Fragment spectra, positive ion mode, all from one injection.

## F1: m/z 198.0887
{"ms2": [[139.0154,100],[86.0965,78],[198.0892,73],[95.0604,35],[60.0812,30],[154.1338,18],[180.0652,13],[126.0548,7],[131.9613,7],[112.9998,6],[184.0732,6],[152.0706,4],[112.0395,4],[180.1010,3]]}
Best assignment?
Composition C6H17NO4P+; not identified further. Observed at 0.4 min.
Peak formulas, by exact mass: 198.0892: precursor; 184.0732: C5H15NO4P+ (loss of CH2); 139.0154: C3H8O4P+ (loss of C3H9N); 112.9998: CH6O4P+ (loss of C5H11N); 86.0965: C5H12N+ (loss of CH5O4P); 60.0812: C3H10N+ (loss of C3H7O4P)
Ranked candidates for C6H16NO4P [M+H]+: 2-[hydroxy(methoxy)phosphoryl]oxyethyl-trimethylazanium, COP(=O)([O-])OCC[N+](C)(C)C 0.17; none of these 0.83

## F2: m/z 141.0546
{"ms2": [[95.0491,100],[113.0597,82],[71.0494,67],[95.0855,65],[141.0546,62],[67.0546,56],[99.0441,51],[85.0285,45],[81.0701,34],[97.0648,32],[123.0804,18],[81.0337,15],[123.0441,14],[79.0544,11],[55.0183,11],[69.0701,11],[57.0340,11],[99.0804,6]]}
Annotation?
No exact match. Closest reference: 2-(hydroxymethyl)benzoic acid, O=C(O)c1ccccc1CO ([M+H]+ 153.0546), shifted by -12.0000 (-C). Formula C7H8O3, [M+H]+. The link is tentative. Observed at 0.6 min.
Peak formulas, by exact mass: 141.0546: precursor; 123.0441: C7H7O2+ (loss of H2O); 113.0597: C6H9O2+ (loss of CO); 99.0441: C5H7O2+ (loss of C2H2O); 97.0648: C6H9O+ (loss of CO2); 95.0491: C6H7O+ (loss of CH2O2); 85.0285: C4H5O2+ (loss of C3H4O); 81.0337: C5H5O+ (loss of C2H4O2); 79.0544: C6H7+ (loss of CH2O3); 71.0494: C4H7O+ (loss of C3H2O2); 69.0701: C5H9+ (loss of C2O3); 67.0546: C5H7+ (loss of C2H2O3); 57.0340: C3H5O+ (loss of C4H4O2); 55.0183: C3H3O+ (loss of C4H6O2)

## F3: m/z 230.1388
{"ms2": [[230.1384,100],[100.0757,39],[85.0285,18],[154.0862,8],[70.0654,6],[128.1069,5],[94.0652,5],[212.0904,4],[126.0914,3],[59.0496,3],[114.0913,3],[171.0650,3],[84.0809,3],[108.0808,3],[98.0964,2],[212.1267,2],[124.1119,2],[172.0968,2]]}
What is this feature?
Lipid: CAR 4:1 (C11H19NO4, [M+H]+). Observed at 0.3 min.
Peak formulas, by exact mass: 230.1384: precursor; 172.0968: C8H14NO3+ (loss of C3H6O); 171.0650: C8H11O4+ (loss of C3H9N); 154.0862: C8H12NO2+ (loss of C3H8O2); 128.1069: C7H14NO+ (loss of C4H6O3); 126.0914: C7H12NO+ (loss of C4H8O3); 124.1119: C8H14N+ (loss of C3H6O4); 114.0913: C6H12NO+ (loss of C5H8O3); 108.0808: C7H10N+ (loss of C4H10O4); 100.0757: C5H10NO+ (loss of C6H10O3); 98.0964: C6H12N+ (loss of C5H8O4); 94.0652: C6H8N+ (loss of C5H12O4); 85.0285: C4H5O2+ (loss of C7H15NO2); 84.0809: C5H10N+ (loss of C6H10O4); 70.0654: C4H8N+ (loss of C7H12O4); 59.0496: C3H7O+ (loss of C8H13NO3)

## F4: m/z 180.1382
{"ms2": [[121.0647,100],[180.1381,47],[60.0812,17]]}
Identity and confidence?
[M]+ of Candicine (C11H18NO); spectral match. C[N+](C)(C)CCc1ccc(O)cc1. Belongs to Benzenoids > Benzene and substituted derivatives. Observed at 0.4 min.
Peak formulas, by exact mass: 180.1381: precursor; 121.0647: C8H9O+ (piece *CCc1ccc(O)cc1); 60.0812: C3H10N+ protonated trimethylamine

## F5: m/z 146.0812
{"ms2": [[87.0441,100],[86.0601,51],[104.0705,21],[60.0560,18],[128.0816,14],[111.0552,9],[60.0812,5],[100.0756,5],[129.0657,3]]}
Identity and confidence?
Composition C6H12NO3+; not identified further. Class: Carboxylic acids and derivatives. Observed at 0.3 min.
Peak formulas, by exact mass: 104.0705: C4H10NO2+ (loss of C2H2O); 100.0756: C5H10NO+ (loss of CH2O2); 87.0441: C4H7O2+ (loss of C2H5NO); 86.0601: C4H8NO+ (loss of C2H4O2); 60.0812: C3H10N+ (loss of C3H2O3)

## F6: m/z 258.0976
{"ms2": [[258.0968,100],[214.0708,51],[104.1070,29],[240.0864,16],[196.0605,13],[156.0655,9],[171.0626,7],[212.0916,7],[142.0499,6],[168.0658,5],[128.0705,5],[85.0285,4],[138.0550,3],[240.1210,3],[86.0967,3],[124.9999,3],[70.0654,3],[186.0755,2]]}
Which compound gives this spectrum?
Ion formula probably C11H16NO6+. Another ion of the same compound would help confirm this. Observed at 0.4 min.
Peak formulas, by exact mass: 258.0968: precursor; 240.0864: C11H14NO5+ (loss of H2O); 214.0708: C9H12NO5+ (loss of C2H4O); 212.0916: C10H14NO4+ (loss of CH2O2); 196.0605: C9H10NO4+ (loss of C2H6O2); 186.0755: C8H12NO4+ (loss of C3H4O2); 168.0658: C8H10NO3+ (loss of C3H6O3); 156.0655: C7H10NO3+ (loss of C4H6O3); 142.0499: C6H8NO3+ (loss of C5H8O3); 138.0550: C7H8NO2+ (loss of C4H8O4); 128.0705: C6H10NO2+ (loss of C5H6O4); 86.0967: C5H12N+ (loss of C6H4O6); 85.0285: C4H5O2+ (loss of C7H11NO4); 70.0654: C4H8N+ (loss of C7H8O6)

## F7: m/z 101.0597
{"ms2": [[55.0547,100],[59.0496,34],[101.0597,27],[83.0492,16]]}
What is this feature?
Ion C5H9O2+, likely [M+H]+ of C5H8O2; structure open. Observed at 0.7 min.
Peak formulas, by exact mass: 101.0597: precursor; 83.0492: C5H7O+ (loss of H2O); 59.0496: C3H7O+ (loss of C2H2O); 55.0547: C4H7+ (loss of CH2O2)
Ranked candidates for C5H8O2 [M+H]+: 5-valerolactone, O=C1CCCCO1 0.12; pent-2-enoic acid, CCC=CC(=O)O 0.09; 4-ethyloxetan-2-one, CCC1CC(=O)O1 0.05; none of these 0.74

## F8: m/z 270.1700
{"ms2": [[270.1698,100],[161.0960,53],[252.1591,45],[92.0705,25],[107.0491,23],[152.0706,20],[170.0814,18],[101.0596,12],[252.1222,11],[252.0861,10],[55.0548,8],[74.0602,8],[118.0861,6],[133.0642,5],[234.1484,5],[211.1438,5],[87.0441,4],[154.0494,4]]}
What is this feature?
Ion C14H24NO4+, likely [M+H]+ of C14H23NO4; structure open. Observed at 0.6 min.
Peak formulas, by exact mass: 270.1698: precursor; 252.1591: C14H22NO3+ (loss of H2O); 234.1484: C14H20NO2+ (loss of 2 H2O); 170.0814: C8H12NO3+ (loss of C6H12O); 161.0960: C11H13O+ (loss of C3H11NO3); 154.0494: C7H8NO3+ (loss of C7H16O); 152.0706: C8H10NO2+ (loss of C6H14O2); 133.0642: C9H9O+ (loss of C5H15NO3); 118.0861: C5H12NO2+ (loss of C9H12O2); 107.0491: C7H7O+ (loss of C7H17NO3); 101.0596: C5H9O2+ (loss of C9H15NO2); 92.0705: C3H10NO2+ (loss of C11H14O2); 87.0441: C4H7O2+ (loss of C10H17NO2); 74.0602: C3H8NO+ (loss of C11H16O3); 55.0548: C4H7+

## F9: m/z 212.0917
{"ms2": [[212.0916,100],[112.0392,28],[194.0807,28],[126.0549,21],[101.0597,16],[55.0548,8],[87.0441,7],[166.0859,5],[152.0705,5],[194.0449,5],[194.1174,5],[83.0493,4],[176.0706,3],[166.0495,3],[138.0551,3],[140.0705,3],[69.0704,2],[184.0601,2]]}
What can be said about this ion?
Ion C10H14NO4+, likely [M+H]+ of C10H13NO4; structure open. Observed at 0.5 min.
Peak formulas, by exact mass: 212.0916: precursor; 194.0807: C10H12NO3+ (loss of H2O); 184.0601: C8H10NO4+ (loss of C2H4); 176.0706: C10H10NO2+ (loss of 2 H2O); 166.0859: C9H12NO2+ (loss of CH2O2); 166.0495: C8H8NO3+ (loss of C2H6O); 152.0705: C8H10NO2+ (loss of C2H4O2); 140.0705: C7H10NO2+ (loss of C3H4O2); 138.0551: C7H8NO2+ (loss of C3H6O2); 126.0549: C6H8NO2+ (loss of C4H6O2); 112.0392: C5H6NO2+ (loss of C5H8O2); 101.0597: C5H9O2+ (loss of C5H5NO2); 87.0441: C4H7O2+ (loss of C6H7NO2); 83.0493: C5H7O+ (loss of C5H7NO3); 69.0704: C5H9+ (loss of C5H5NO4); 55.0548: C4H7+ (loss of C6H7NO4)

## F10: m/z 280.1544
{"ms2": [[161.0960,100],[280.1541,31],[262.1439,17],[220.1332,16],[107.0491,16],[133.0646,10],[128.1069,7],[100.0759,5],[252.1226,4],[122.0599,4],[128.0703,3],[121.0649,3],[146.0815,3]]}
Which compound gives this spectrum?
Composition C15H22NO4+; not identified further. Observed at 0.7 min.
Peak formulas, by exact mass: 280.1541: precursor; 262.1439: C15H20NO3+ (loss of H2O); 252.1226: C13H18NO4+ (loss of C2H4); 220.1332: C13H18NO2+ (loss of C2H4O2); 161.0960: C11H13O+ (loss of C4H9NO3); 133.0646: C9H9O+ (loss of C6H13NO3); 128.1069: C7H14NO+ (loss of C8H8O3); 122.0599: C7H8NO+ (loss of C8H14O3); 107.0491: C7H7O+ (loss of C8H15NO3); 100.0759: C5H10NO+ (loss of C10H12O3)

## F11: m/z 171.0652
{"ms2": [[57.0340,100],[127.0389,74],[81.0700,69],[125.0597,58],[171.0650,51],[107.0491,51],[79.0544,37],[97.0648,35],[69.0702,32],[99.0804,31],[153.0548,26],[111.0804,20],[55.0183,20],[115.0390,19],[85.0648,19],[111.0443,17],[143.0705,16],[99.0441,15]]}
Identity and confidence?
Composition C8H11O4+; not identified further. Observed at 0.5 min.
Peak formulas, by exact mass: 171.0650: precursor; 153.0548: C8H9O3+ (loss of H2O); 143.0705: C7H11O3+ (loss of CO); 127.0389: C6H7O3+ (loss of C2H4O); 125.0597: C7H9O2+ (loss of CH2O2); 115.0390: C5H7O3+ (loss of C3H4O); 111.0443: C6H7O2+ (loss of C2H4O2); 107.0491: C7H7O+ (loss of CH2O2 + H2O); 99.0804: C6H11O+ (loss of C2O3); 99.0441: C5H7O2+ (loss of C3H4O2); 97.0648: C6H9O+ (loss of C2H2O3); 85.0648: C5H9O+ (loss of C3H2O3); 81.0700: C6H9+ (loss of C2H2O4); 79.0544: C6H7+ (loss of C2H4O4); 69.0702: C5H9+ (loss of C3H2O4); 57.0340: C3H5O+ (loss of C5H6O3); 55.0183: C3H3O+ (loss of C5H8O3)

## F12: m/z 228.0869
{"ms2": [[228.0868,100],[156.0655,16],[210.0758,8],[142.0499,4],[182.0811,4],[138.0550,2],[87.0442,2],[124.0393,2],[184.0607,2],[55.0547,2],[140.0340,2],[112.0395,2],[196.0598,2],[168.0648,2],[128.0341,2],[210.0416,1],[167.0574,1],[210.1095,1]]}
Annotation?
Ion C10H14NO5+, likely [M+H]+ of C10H13NO5; structure open. Observed at 0.4 min.
Peak formulas, by exact mass: 228.0868: precursor; 210.0758: C10H12NO4+ (loss of H2O); 196.0598: C9H10NO4+ (loss of CH4O); 184.0607: C8H10NO4+ (loss of C2H4O); 182.0811: C9H12NO3+ (loss of CH2O2); 168.0648: C8H10NO3+ (loss of C2H4O2); 156.0655: C7H10NO3+ (loss of C3H4O2); 142.0499: C6H8NO3+ (loss of C4H6O2); 140.0340: C6H6NO3+ (loss of C4H8O2); 138.0550: C7H8NO2+ (loss of C3H6O3); 128.0341: C5H6NO3+ (loss of C5H8O2); 124.0393: C6H6NO2+ (loss of C4H8O3); 112.0395: C5H6NO2+ (loss of C5H8O3); 87.0442: C4H7O2+ (loss of C6H7NO3); 55.0547: C4H7+ (loss of C6H7NO5)

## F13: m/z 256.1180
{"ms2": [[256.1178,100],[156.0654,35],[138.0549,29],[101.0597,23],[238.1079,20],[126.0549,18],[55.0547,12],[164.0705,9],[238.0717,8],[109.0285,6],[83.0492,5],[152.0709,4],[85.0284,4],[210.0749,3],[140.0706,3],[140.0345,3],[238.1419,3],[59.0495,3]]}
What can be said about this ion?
Composition C12H18NO5+; not identified further. Observed at 0.4 min.
Peak formulas, by exact mass: 256.1178: precursor; 238.1079: C12H16NO4+ (loss of H2O); 164.0705: C9H10NO2+ (loss of C3H8O3); 156.0654: C7H10NO3+ (loss of C5H8O2); 152.0709: C8H10NO2+ (loss of C4H8O3); 140.0706: C7H10NO2+ (loss of C5H8O3); 140.0345: C6H6NO3+ (loss of C6H12O2); 138.0549: C7H8NO2+ (loss of C5H10O3); 126.0549: C6H8NO2+ (loss of C6H10O3); 109.0285: C6H5O2+ (loss of C6H13NO3); 101.0597: C5H9O2+ (loss of C7H9NO3); 85.0284: C4H5O2+ (loss of C8H13NO3); 83.0492: C5H7O+ (loss of C7H11NO4); 59.0495: C3H7O+ (loss of C9H11NO4); 55.0547: C4H7+

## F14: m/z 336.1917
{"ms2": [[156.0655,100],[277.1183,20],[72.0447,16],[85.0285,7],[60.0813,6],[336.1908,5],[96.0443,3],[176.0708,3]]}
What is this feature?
Ion C17H26N3O4+; neutral C17H25N3O4, RDBE 7; structure open. Observed at 0.8 min.
Peak formulas, by exact mass: 336.1908: precursor; 277.1183: C14H17N2O4+ (loss of C3H9N); 156.0655: C7H10NO3+ (loss of C10H16N2O); 85.0285: C4H5O2+; 72.0447: C3H6NO+; 60.0813: C3H10N+

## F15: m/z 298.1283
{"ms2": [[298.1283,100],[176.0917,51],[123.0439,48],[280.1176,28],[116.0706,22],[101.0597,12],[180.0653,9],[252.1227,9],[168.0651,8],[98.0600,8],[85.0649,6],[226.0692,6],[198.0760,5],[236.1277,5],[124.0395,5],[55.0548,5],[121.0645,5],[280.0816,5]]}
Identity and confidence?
Ion C14H20NO6+, likely [M+H]+ of C14H19NO6; structure open. Observed at 0.5 min.
Peak formulas, by exact mass: 298.1283: precursor; 280.1176: C14H18NO5+ (loss of H2O); 252.1227: C13H18NO4+ (loss of CH2O2); 236.1277: C13H18NO3+ (loss of CH2O3); 198.0760: C9H12NO4+ (loss of C5H8O2); 180.0653: C9H10NO3+ (loss of C5H10O3); 176.0917: C7H14NO4+ (loss of C7H6O2); 168.0651: C8H10NO3+ (loss of C6H10O3); 124.0395: C6H6NO2+ (loss of C8H14O4); 123.0439: C7H7O2+ (loss of C7H13NO4); 121.0645: C8H9O+ (loss of C6H11NO5); 116.0706: C5H10NO2+ (loss of C9H10O4); 101.0597: C5H9O2+ (loss of C9H11NO4); 98.0600: C5H8NO+; 85.0649: C5H9O+; 55.0548: C4H7+
Ranked candidates for C14H19NO6 [M+H]+: O=C(O)CCCC(NCCc1ccc(O)c(O)c1)C(=O)O 0.19; CC(C)C(NC(Cc1ccc(O)c(O)c1)C(=O)O)C(=O)O 0.13; O=C(O)CCCCNC(Cc1ccc(O)c(O)c1)C(=O)O (in silico) 0.05; none of these 0.63

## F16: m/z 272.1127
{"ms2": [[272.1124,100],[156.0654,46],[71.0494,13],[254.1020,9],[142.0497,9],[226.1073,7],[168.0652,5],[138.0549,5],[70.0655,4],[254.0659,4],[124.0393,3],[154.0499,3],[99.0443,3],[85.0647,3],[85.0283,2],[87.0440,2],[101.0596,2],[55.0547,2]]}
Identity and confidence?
Composition C12H18NO6+; not identified further. Observed at 0.4 min.
Peak formulas, by exact mass: 272.1124: precursor; 254.1020: C12H16NO5+ (loss of H2O); 226.1073: C11H16NO4+ (loss of CH2O2); 168.0652: C8H10NO3+ (loss of C4H8O3); 156.0654: C7H10NO3+ (loss of C5H8O3); 154.0499: C7H8NO3+ (loss of C5H10O3); 142.0497: C6H8NO3+ (loss of C6H10O3); 138.0549: C7H8NO2+ (loss of C5H10O4); 124.0393: C6H6NO2+ (loss of C6H12O4); 99.0443: C5H7O2+ (loss of C7H11NO4); 87.0440: C4H7O2+ (loss of C8H11NO4); 85.0647: C5H9O+ (loss of C7H9NO5); 85.0283: C4H5O2+ (loss of C8H13NO4); 71.0494: C4H7O+; 70.0655: C4H8N+

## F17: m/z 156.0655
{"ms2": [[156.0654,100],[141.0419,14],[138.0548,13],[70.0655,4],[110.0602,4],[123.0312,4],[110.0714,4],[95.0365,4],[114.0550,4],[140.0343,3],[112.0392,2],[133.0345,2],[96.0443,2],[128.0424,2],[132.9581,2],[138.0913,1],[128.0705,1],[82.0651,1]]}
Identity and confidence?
Composition C7H10NO3+; not identified further. Observed at 0.5 min.
Peak formulas, by exact mass: 156.0654: precursor; 141.0419: C6H7NO3+•; 140.0343: C6H6NO3+ (loss of CH4); 138.0548: C7H8NO2+ (loss of H2O); 128.0705: C6H10NO2+ (loss of CO); 123.0312: C6H5NO2+•; 114.0550: C5H8NO2+ (loss of C2H2O); 112.0392: C5H6NO2+ (loss of C2H4O); 110.0602: C6H8NO+ (loss of CH2O2); 96.0443: C5H6NO+ (loss of C2H4O2); 95.0365: C5H5NO+•; 82.0651: C5H8N+ (loss of C2H2O3); 70.0655: C4H8N+ (loss of C3H2O3)

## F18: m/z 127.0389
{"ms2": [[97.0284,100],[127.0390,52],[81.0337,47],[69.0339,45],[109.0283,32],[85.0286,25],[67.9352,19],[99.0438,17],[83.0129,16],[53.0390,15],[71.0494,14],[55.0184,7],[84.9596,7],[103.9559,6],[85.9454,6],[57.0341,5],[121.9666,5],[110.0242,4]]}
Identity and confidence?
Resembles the [M+H]+ spectrum of Vanillin (COc1cc(C=O)ccc1O, m/z 153.0546); the precursor differs by -C2H2. So [M+H]+ of C6H6O3. Treat the relationship as a lead only. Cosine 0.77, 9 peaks. Observed at 0.2 min.
Peak formulas, by exact mass: 127.0390: precursor; 109.0283: C6H5O2+ (loss of H2O); 99.0438: C5H7O2+ (loss of CO); 97.0284: C5H5O2+ (loss of CH2O); 85.0286: C4H5O2+ (loss of C2H2O); 83.0129: C4H3O2+ (loss of C2H4O); 81.0337: C5H5O+ (loss of CH2O2); 71.0494: C4H7O+ (loss of C2O2); 69.0339: C4H5O+ (loss of C2H2O2); 57.0341: C3H5O+ (loss of C3H2O2); 55.0184: C3H3O+ (loss of C3H4O2); 53.0390: C4H5+ (loss of C2H2O3)

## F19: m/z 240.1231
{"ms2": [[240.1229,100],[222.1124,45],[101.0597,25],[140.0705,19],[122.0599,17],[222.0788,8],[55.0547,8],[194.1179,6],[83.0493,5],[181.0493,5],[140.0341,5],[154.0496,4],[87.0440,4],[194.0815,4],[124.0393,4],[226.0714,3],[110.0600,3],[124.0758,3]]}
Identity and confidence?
Composition C12H18NO4+; not identified further. Observed at 0.5 min.
Peak formulas, by exact mass: 240.1229: precursor; 222.1124: C12H16NO3+ (loss of H2O); 194.1179: C11H16NO2+ (loss of CH2O2); 194.0815: C10H12NO3+ (loss of C2H6O); 181.0493: C9H9O4+ (loss of C3H9N); 154.0496: C7H8NO3+ (loss of C5H10O); 140.0705: C7H10NO2+ (loss of C5H8O2); 140.0341: C6H6NO3+ (loss of C6H12O); 124.0758: C7H10NO+ (loss of C5H8O3); 124.0393: C6H6NO2+ (loss of C6H12O2); 122.0599: C7H8NO+ (loss of C5H10O3); 110.0600: C6H8NO+ (loss of C6H10O3); 101.0597: C5H9O2+ (loss of C7H9NO2); 87.0440: C4H7O2+ (loss of C8H11NO2); 83.0493: C5H7O+ (loss of C7H11NO3); 55.0547: C4H7+ (loss of C8H11NO4)

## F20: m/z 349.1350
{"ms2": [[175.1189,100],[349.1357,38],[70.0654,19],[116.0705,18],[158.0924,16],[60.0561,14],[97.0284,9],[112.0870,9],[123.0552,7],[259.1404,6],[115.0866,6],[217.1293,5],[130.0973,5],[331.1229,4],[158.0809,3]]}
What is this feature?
Ion C12H21N4O8+, likely [M+H]+ of C12H20N4O8; structure open. Class: Carboxylic acids and derivatives. Observed at 0.3 min.
Peak formulas, by exact mass: 349.1357: precursor; 259.1404: C10H19N4O4+ (loss of C2H2O4); 217.1293: C8H17N4O3+ (loss of C4H4O5); 175.1189: C6H15N4O2+ (loss of C6H6O6); 158.0924: C6H12N3O2+ (loss of C6H9NO6); 130.0973: C5H12N3O+; 123.0552: C6H7N2O+; 116.0705: C5H10NO2+; 115.0866: C5H11N2O+; 112.0870: C5H10N3+; 97.0284: C5H5O2+; 70.0654: C4H8N+
Ranked candidates for C12H20N4O8 [M+H]+: N=C(N)NCCCC(NC(=O)C(O)(CC(=O)O)CC(=O)O)C(=O)O 0.17; NC(N)=NCCCC(N)C(=O)OC(=O)CC(O)(CC(=O)O)C(=O)O 0.04; N2-(2-Carboxymethyl-2-hydroxysuccinoyl)arginine, COC(=O)C(O)(CC(=O)O)C(=O)NC(CCCNC(=N)N)C(=O)O 0.03; none of these 0.76

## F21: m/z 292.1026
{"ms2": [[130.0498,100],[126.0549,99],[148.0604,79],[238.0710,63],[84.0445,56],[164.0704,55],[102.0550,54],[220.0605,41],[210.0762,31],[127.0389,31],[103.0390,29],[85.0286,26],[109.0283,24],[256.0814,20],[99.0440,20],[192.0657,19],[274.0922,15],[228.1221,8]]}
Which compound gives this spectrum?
Composition C11H18NO8+; not identified further. Class: Carboxylic acids and derivatives. Observed at 0.4 min.
Peak formulas, by exact mass: 274.0922: C11H16NO7+ (loss of H2O); 256.0814: C11H14NO6+ (loss of 2 H2O); 238.0710: C11H12NO5+ (loss of 3 H2O); 220.0605: C11H10NO4+ (loss of H8O4); 210.0762: C10H12NO4+ (loss of CH6O4); 192.0657: C10H10NO3+ (loss of CH8O5); 164.0704: C9H10NO2+ (loss of C2H8O6); 148.0604: C5H10NO4+ (loss of C6H8O4); 130.0498: C5H8NO3+ (loss of C6H10O5); 127.0389: C6H7O3+ (loss of C5H11NO5); 126.0549: C6H8NO2+ (loss of C5H10O6); 109.0283: C6H5O2+ (loss of C5H13NO6); 103.0390: C4H7O3+ (loss of C7H11NO5); 102.0550: C4H8NO2+ (loss of C7H10O6); 99.0440: C5H7O2+ (loss of C6H11NO6); 85.0286: C4H5O2+; 84.0445: C4H6NO+

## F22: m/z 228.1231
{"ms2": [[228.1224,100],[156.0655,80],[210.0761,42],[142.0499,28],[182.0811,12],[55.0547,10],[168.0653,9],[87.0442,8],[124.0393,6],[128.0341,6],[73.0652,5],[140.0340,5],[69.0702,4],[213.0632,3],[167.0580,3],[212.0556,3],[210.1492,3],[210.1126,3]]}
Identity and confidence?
Composition C11H18NO4+; not identified further. Observed at 0.5 min.
Peak formulas, by exact mass: 228.1224: precursor; 182.0811: C9H12NO3+ (loss of C2H6O); 168.0653: C8H10NO3+ (loss of C3H8O); 156.0655: C7H10NO3+ (loss of C4H8O); 142.0499: C6H8NO3+ (loss of C5H10O); 140.0340: C6H6NO3+ (loss of C5H12O); 128.0341: C5H6NO3+ (loss of C6H12O); 124.0393: C6H6NO2+ (loss of C5H12O2); 87.0442: C4H7O2+ (loss of C7H11NO2); 73.0652: C4H9O+ (loss of C7H9NO3); 69.0702: C5H9+ (loss of C6H9NO4); 55.0547: C4H7+ (loss of C7H11NO4)

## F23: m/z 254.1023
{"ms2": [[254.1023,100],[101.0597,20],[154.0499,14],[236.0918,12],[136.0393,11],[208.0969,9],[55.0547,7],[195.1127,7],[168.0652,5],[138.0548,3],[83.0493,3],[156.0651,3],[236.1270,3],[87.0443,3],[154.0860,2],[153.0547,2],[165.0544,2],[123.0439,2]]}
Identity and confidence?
Composition C12H16NO5+; not identified further. Observed at 0.5 min.
Peak formulas, by exact mass: 254.1023: precursor; 236.0918: C12H14NO4+ (loss of H2O); 208.0969: C11H14NO3+ (loss of CH2O2); 168.0652: C8H10NO3+ (loss of C4H6O2); 165.0544: C9H9O3+ (loss of C3H7NO2); 156.0651: C7H10NO3+ (loss of C5H6O2); 154.0860: C8H12NO2+ (loss of C4H4O3); 154.0499: C7H8NO3+ (loss of C5H8O2); 153.0547: C8H9O3+ (loss of C4H7NO2); 138.0548: C7H8NO2+ (loss of C5H8O3); 136.0393: C7H6NO2+ (loss of C5H10O3); 123.0439: C7H7O2+ (loss of C5H9NO3); 101.0597: C5H9O2+ (loss of C7H7NO3); 87.0443: C4H7O2+ (loss of C8H9NO3); 83.0493: C5H7O+ (loss of C7H9NO4); 55.0547: C4H7+ (loss of C8H9NO5)

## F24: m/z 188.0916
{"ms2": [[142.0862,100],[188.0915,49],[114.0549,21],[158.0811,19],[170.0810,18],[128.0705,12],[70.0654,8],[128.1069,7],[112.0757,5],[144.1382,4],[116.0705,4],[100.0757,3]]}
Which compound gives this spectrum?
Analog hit: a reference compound | CC(C(O)O)N1CCCC1C(=O)O | [M+H]+ | delta -2.0157 | -H2. So [M+H]+ of C8H13NO4. The link is tentative. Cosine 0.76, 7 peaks. Observed at 0.3 min.
Peak formulas, by exact mass: 188.0915: precursor; 170.0810: C8H12NO3+ (loss of H2O); 142.0862: C7H12NO2+ (loss of CH2O2); 128.0705: C6H10NO2+ (loss of C2H4O2); 116.0705: C5H10NO2+ (loss of C3H4O2); 114.0549: C5H8NO2+ (loss of C3H6O2); 100.0757: C5H10NO+ (loss of C3H4O3); 70.0654: C4H8N+ (loss of C4H6O4)

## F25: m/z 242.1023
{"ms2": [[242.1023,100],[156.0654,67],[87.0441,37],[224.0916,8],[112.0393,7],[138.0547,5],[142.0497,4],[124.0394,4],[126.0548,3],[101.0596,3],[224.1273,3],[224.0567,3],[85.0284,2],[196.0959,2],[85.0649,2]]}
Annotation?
Composition C11H16NO5+; not identified further. Observed at 0.4 min.
Peak formulas, by exact mass: 242.1023: precursor; 224.0916: C11H14NO4+ (loss of H2O); 156.0654: C7H10NO3+ (loss of C4H6O2); 142.0497: C6H8NO3+ (loss of C5H8O2); 138.0547: C7H8NO2+ (loss of C4H8O3); 126.0548: C6H8NO2+ (loss of C5H8O3); 124.0394: C6H6NO2+ (loss of C5H10O3); 112.0393: C5H6NO2+ (loss of C6H10O3); 101.0596: C5H9O2+ (loss of C6H7NO3); 87.0441: C4H7O2+ (loss of C7H9NO3)

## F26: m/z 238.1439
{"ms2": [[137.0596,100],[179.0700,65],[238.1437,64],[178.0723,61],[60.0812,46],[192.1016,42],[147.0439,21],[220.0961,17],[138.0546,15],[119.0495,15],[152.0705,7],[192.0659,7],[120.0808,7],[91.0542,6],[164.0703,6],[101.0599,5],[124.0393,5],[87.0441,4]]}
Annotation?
Composition C13H20NO3+; not identified further. Observed at 0.7 min.
Peak formulas, by exact mass: 238.1437: precursor; 192.1016: C11H14NO2+ (loss of C2H6O); 179.0700: C10H11O3+ (loss of C3H9N); 164.0703: C9H10NO2+ (loss of C4H10O); 152.0705: C8H10NO2+ (loss of C5H10O); 138.0546: C7H8NO2+ (loss of C6H12O); 137.0596: C8H9O2+ (loss of C5H11NO); 124.0393: C6H6NO2+ (loss of C7H14O); 120.0808: C8H10N+ (loss of C5H10O3); 119.0495: C8H7O+ (loss of C5H13NO2); 101.0599: C5H9O2+ (loss of C8H11NO); 91.0542: C7H7+ (loss of C6H13NO3); 87.0441: C4H7O2+ (loss of C9H13NO); 60.0812: C3H10N+ (loss of C10H10O3)

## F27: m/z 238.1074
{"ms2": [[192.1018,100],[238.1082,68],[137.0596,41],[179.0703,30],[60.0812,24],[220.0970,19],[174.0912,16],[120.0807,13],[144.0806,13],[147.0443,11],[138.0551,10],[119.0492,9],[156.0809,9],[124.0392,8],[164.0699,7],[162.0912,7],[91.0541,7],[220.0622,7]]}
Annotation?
Composition C12H16NO4+; not identified further. Observed at 0.5 min.
Peak formulas, by exact mass: 238.1082: precursor; 220.0970: C12H14NO3+ (loss of H2O); 192.1018: C11H14NO2+ (loss of CH2O2); 179.0703: C10H11O3+ (loss of C2H5NO); 174.0912: C11H12NO+ (loss of CH2O2 + H2O); 164.0699: C9H10NO2+ (loss of C3H6O2); 162.0912: C10H12NO+ (loss of C2H4O3); 156.0809: C11H10N+ (loss of CH6O4); 147.0443: C9H7O2+ (loss of C3H9NO2); 144.0806: C10H10N+ (loss of C2H6O4); 138.0551: C7H8NO2+ (loss of C5H8O2); 137.0596: C8H9O2+ (loss of C4H7NO2); 124.0392: C6H6NO2+ (loss of C6H10O2); 120.0807: C8H10N+ (loss of C4H6O4); 119.0492: C8H7O+ (loss of C4H9NO3); 91.0541: C7H7+ (loss of C5H9NO4); 60.0812: C3H10N+ (loss of C9H6O4)

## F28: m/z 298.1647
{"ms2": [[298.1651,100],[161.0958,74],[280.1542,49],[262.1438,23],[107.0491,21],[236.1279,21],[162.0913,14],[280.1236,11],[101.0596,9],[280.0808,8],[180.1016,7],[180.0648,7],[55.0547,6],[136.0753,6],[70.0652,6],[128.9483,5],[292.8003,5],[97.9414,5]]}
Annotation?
Ion C15H24NO5+, likely [M+H]+ of C15H23NO5; structure open. Observed at 0.7 min.
Peak formulas, by exact mass: 298.1651: precursor; 280.1542: C15H22NO4+ (loss of H2O); 262.1438: C15H20NO3+ (loss of 2 H2O); 236.1279: C13H18NO3+ (loss of C2H6O2); 180.1016: C10H14NO2+ (loss of C5H10O3); 180.0648: C9H10NO3+ (loss of C6H14O2); 162.0913: C10H12NO+ (loss of C5H12O4); 161.0958: C11H13O+ (loss of C4H11NO4); 136.0753: C8H10NO+ (loss of C7H14O4); 107.0491: C7H7O+ (loss of C8H17NO4); 101.0596: C5H9O2+ (loss of C10H15NO3); 70.0652: C4H8N+; 55.0547: C4H7+

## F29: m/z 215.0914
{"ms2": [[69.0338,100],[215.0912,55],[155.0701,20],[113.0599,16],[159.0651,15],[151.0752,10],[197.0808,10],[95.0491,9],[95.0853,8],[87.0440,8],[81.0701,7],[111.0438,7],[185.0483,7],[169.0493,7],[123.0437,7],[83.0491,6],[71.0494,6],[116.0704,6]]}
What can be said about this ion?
Composition C10H15O5+; not identified further. Observed at 0.7 min.
Peak formulas, by exact mass: 215.0912: precursor; 197.0808: C10H13O4+ (loss of H2O); 169.0493: C8H9O4+ (loss of C2H6O); 159.0651: C7H11O4+ (loss of C3H4O); 155.0701: C8H11O3+ (loss of C2H4O2); 151.0752: C9H11O2+ (loss of CH2O2 + H2O); 123.0437: C7H7O2+ (loss of C3H8O3); 113.0599: C6H9O2+ (loss of C4H6O3); 111.0438: C6H7O2+ (loss of C4H8O3); 95.0853: C7H11+ (loss of C3H4O5); 95.0491: C6H7O+ (loss of C4H8O4); 87.0440: C4H7O2+ (loss of C6H8O3); 83.0491: C5H7O+ (loss of C5H8O4); 81.0701: C6H9+ (loss of C4H6O5); 71.0494: C4H7O+ (loss of C6H8O4); 69.0338: C4H5O+ (loss of C6H10O4)

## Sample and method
Source given for the study: environmental samples
Acquired on: Q Exactive
Preparation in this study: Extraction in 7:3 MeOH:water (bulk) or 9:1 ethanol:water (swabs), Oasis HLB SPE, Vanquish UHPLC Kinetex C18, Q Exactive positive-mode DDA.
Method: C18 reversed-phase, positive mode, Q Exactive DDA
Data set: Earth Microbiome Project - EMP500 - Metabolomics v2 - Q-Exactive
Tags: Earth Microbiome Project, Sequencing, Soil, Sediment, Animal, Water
